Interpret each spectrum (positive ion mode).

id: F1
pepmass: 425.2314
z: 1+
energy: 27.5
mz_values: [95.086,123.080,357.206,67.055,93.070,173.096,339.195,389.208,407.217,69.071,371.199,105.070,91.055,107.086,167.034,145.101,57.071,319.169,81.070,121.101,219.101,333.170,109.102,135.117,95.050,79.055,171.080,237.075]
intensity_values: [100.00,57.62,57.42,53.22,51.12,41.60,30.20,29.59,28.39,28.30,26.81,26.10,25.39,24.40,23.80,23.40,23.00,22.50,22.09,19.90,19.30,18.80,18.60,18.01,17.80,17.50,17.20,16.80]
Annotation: Tentative composition C26H33O5+.

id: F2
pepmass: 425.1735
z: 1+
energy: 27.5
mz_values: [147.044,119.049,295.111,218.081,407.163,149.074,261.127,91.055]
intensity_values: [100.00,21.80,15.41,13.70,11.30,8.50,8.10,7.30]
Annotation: Likely formula C20H28N2O6S ([M+H]+, ion C20H29N2O6S+).
Candidates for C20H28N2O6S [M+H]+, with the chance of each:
- CC(C)(CO)C(O)C(=O)NCCC(=O)NCCSC(=O)C=Cc1ccc(O)cc1 (in silico) (17%)
- something else (83%)

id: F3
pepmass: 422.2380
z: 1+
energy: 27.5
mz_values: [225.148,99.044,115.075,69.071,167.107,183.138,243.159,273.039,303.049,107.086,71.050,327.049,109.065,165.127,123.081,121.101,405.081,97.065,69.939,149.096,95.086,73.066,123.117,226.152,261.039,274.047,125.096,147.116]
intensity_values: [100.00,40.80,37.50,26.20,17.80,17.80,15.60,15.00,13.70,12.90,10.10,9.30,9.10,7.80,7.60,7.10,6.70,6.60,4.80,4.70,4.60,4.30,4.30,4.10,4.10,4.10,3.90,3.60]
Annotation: Likely formula C19H32O9 ([M+NH4]+, ion C19H36NO9+).

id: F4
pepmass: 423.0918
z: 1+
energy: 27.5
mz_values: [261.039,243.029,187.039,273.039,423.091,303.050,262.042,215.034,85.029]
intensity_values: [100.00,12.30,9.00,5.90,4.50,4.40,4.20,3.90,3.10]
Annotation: Fragment formulas: 261.039 C13H9O6+, 243.029 C13H7O5+. C19H18O11, seen as [M+H]+. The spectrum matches 1,5,8-trihydroxy-3-[(2S,3R,4S,5S,6R)-3,4,5-trihydroxy-6-(hydroxymethyl)oxan-2-yl]oxyxanthen-9-one, c1cc(O)c2c(=O)c3c(O)cc(OC4OC(CO)C(O)C(O)C4O)cc3oc2c1O (MSI level 2). Isomers are not excluded. Class: Organoheterocyclic compounds / Benzopyrans. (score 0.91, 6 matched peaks).

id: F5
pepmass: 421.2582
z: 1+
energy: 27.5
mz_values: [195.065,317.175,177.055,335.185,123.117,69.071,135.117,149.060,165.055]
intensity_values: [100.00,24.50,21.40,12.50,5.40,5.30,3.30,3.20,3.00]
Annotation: Main product ions: 317.175 C19H25O4+, 195.065 C10H11O4+, 177.055 C10H9O3+. Composition C24H37O6+; not identified further.

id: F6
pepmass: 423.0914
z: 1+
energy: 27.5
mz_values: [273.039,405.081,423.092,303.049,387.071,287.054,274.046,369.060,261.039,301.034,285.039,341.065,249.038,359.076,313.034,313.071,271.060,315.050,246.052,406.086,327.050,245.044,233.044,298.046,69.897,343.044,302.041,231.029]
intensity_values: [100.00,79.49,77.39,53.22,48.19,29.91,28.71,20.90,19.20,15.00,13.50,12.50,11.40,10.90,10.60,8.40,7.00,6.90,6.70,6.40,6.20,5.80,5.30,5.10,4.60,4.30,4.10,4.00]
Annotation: Level 3: C19H18O11 | [M+H]+ | Isomangiferin or isomer | c12oc3cc(O)c(O)cc3c(=O)c1c(O)cc(O)c2C1OC(CO)C(O)C(O)C1O. Belongs to Benzopyrans.

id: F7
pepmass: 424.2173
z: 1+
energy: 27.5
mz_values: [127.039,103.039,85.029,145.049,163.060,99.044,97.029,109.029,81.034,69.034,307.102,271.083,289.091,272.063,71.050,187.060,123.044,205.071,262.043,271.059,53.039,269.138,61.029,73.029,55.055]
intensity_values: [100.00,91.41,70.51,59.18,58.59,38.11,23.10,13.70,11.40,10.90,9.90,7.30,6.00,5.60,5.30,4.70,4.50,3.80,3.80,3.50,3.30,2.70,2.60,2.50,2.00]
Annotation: Main product ions: 145.049 C6H9O4+, 127.039 C6H7O3+, 103.039 C4H7O3+, 85.029 C4H5O2+. Likely formula C18H30O10 ([M+NH4]+, ion C18H34NO10+). Class: Saccharolipids.
Candidates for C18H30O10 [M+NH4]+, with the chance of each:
- CCC=CCCOC1OC(COC(=O)CC(C)(O)CC(=O)O)C(O)C(O)C1O (in silico) (16%)
- something else (84%)

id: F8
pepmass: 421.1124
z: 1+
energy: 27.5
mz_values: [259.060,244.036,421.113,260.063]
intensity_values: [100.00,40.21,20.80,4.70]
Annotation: Likely formula C20H20O10 ([M+H]+, ion C20H21O10+). Class: Benzopyrans.

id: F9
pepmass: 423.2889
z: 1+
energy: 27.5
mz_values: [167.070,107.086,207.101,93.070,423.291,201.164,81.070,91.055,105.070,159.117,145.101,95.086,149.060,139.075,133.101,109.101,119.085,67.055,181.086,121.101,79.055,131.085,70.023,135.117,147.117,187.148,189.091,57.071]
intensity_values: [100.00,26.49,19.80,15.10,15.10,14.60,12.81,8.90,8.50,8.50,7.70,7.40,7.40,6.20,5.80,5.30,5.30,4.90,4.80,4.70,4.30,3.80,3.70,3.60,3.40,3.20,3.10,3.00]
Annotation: Fragment formulas: 167.070 C9H11O3+, 107.086 C8H11+. Composition C28H39O3+; not identified further.

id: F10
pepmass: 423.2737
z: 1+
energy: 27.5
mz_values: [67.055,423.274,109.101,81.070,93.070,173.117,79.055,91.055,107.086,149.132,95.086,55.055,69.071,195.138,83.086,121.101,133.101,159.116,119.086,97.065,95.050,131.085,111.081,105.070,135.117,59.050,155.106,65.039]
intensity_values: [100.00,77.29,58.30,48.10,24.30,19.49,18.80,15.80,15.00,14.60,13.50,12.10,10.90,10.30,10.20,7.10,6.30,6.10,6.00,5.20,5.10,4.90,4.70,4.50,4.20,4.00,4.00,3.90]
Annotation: Composition C24H39O6+; not identified further. Class: Fatty Acyls.

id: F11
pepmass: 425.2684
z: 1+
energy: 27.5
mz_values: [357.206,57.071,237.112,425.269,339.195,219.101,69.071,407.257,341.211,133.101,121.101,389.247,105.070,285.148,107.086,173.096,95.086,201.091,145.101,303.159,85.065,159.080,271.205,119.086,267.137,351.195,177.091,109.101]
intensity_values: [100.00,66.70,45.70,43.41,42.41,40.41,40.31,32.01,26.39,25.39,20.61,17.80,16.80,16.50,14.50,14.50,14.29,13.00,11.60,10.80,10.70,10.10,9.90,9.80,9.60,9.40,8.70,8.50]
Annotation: Assigned ions: 357.206 C22H29O4+, 339.195 C22H27O3+, 237.112 C13H17O4+, 219.101 C13H15O3+, 69.071 C5H9+, 57.071 C4H9+. Composition C27H37O4+; not identified further.

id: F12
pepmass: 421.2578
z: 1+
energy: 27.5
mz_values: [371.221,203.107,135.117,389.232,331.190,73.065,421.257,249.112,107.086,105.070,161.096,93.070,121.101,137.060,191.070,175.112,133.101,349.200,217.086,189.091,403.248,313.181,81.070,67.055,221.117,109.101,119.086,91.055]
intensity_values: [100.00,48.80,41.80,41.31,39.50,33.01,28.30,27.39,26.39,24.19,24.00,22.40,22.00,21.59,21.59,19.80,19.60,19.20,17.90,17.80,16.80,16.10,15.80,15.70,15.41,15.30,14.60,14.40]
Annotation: Fragment formulas: 371.221 C23H31O4+, 203.107 C13H15O2+. Composition C24H37O6+; not identified further.

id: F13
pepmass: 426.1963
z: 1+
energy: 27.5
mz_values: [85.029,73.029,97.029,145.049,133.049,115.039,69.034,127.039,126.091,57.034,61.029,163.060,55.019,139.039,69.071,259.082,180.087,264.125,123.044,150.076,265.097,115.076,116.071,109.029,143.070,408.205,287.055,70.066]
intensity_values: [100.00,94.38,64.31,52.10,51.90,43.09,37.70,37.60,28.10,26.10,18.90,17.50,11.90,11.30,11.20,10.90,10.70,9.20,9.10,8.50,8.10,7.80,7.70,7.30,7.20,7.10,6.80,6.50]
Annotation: Composition C17H32NO11+; not identified further. Class: Fatty Acyls.

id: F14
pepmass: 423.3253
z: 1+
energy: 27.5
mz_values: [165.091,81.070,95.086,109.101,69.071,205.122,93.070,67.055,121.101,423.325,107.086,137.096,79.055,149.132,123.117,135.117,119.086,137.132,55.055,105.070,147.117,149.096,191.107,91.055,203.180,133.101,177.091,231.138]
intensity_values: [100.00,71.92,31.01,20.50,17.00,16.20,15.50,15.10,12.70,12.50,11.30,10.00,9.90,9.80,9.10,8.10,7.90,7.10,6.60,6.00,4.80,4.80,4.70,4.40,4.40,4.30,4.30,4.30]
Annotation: Composition C29H43O2+; not identified further. Class: Prenol lipids.
Candidates, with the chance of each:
- Vatiquinone, CC(C)=CCCC(C)=CCCC(C)=CCCC(C)(O)CCC1=C(C)C(=O)C(C)=C(C)C1=O as [M+H-H2O]+ (30%)
- CC(C)=CCCC(C)=CC=CC(C)=CCCC1(C)CCc2c(C)c(O)c(C)c(C)c2O1 as [M+H]+ (10%)
- something else (60%)

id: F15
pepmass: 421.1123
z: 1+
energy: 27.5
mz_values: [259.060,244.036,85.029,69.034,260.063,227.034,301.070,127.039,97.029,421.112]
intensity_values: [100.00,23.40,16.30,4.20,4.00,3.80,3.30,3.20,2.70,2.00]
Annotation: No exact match. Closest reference: a known compound, COc1c(-c2ccc(O)c(OC3OC(CO)C(O)C(O)C3O)c2)oc2cc(O)cc(O)c2c1=O ([M+H]+ 479.1184), shifted by -58.0055 (-C2H2O2). That gives C20H20O10 ([M+H]+). The formula is firmer than the structure. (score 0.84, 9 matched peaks).

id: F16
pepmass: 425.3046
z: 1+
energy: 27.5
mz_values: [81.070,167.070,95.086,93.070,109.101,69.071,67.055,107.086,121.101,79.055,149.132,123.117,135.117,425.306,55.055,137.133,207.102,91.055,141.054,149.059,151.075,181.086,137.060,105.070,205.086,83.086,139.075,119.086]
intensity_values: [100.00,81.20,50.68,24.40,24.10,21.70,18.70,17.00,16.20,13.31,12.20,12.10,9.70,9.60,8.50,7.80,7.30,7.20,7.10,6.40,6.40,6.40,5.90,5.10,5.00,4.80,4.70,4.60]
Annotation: Fragment formulas: 167.070 C9H11O3+, 95.086 C7H11+, 93.070 C7H9+, 81.070 C6H9+. Likely formula C28H40O3 ([M+H]+, ion C28H41O3+). Class: Prenol lipids.
Candidates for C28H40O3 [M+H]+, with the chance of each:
- COC1=CC(=O)C(C)=C(CC=C(C)CCC=C(C)CCC=C(C)CCC=C(C)C)C1=O (45%)
- COC1=CC(=O)C(CC=C(C)CCC=C(C)CCC=C(C)CCC=C(C)C)=C(C)C1=O (in silico) (3%)
- something else (52%)

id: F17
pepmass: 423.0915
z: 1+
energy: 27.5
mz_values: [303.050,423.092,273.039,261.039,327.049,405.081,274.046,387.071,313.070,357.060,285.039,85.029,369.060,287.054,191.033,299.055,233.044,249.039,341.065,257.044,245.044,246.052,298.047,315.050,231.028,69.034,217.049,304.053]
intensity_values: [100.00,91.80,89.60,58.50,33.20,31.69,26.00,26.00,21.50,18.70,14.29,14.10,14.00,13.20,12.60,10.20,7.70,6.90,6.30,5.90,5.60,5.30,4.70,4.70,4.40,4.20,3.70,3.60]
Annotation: Fragments: 405.081 C19H17O10+, 387.071 C19H15O9+, 327.049 C17H11O7+, 303.050 C15H11O7+, 273.039 C14H9O6+, 261.039 C13H9O6+. Level 2: Isomangiferin | C19H18O11 | [M+H]+ | O=c1c2cc(O)c(O)cc2oc2c(C3OC(CO)C(O)C(O)C3O)c(O)cc(O)c12. Class: Benzopyrans.

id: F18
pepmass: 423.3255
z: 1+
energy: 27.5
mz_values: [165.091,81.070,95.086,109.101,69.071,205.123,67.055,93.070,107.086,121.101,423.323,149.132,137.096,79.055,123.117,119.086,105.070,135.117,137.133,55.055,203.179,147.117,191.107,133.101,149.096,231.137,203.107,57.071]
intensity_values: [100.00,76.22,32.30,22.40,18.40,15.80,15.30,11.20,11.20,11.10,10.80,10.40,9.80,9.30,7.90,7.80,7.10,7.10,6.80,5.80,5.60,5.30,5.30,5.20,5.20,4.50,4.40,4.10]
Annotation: Composition C29H43O2+; not identified further. Class: Prenol lipids.
Candidates, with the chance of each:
- Vatiquinone, CC(C)=CCCC(C)=CCCC(C)=CCCC(C)(O)CCC1=C(C)C(=O)C(C)=C(C)C1=O as [M+H-H2O]+ (30%)
- CC(C)=CCCC(C)=CC=CC(C)=CCCC1(C)CCc2c(C)c(O)c(C)c(C)c2O1 as [M+H]+ (10%)
- something else (60%)

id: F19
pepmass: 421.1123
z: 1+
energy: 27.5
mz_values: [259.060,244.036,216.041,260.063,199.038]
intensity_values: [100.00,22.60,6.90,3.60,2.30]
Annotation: Likely formula C20H20O10 ([M+H]+, ion C20H21O10+). Class: Benzopyrans.

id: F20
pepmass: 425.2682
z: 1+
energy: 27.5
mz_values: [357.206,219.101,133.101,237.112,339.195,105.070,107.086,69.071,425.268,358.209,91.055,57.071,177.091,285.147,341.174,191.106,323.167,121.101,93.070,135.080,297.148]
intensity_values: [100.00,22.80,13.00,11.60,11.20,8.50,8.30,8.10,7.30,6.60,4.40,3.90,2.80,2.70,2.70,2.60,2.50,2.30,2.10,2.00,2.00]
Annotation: Composition C27H37O4+; not identified further.

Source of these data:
Study organism: Hypericum longistylum
Acquired on: Q Exactive
Dataset: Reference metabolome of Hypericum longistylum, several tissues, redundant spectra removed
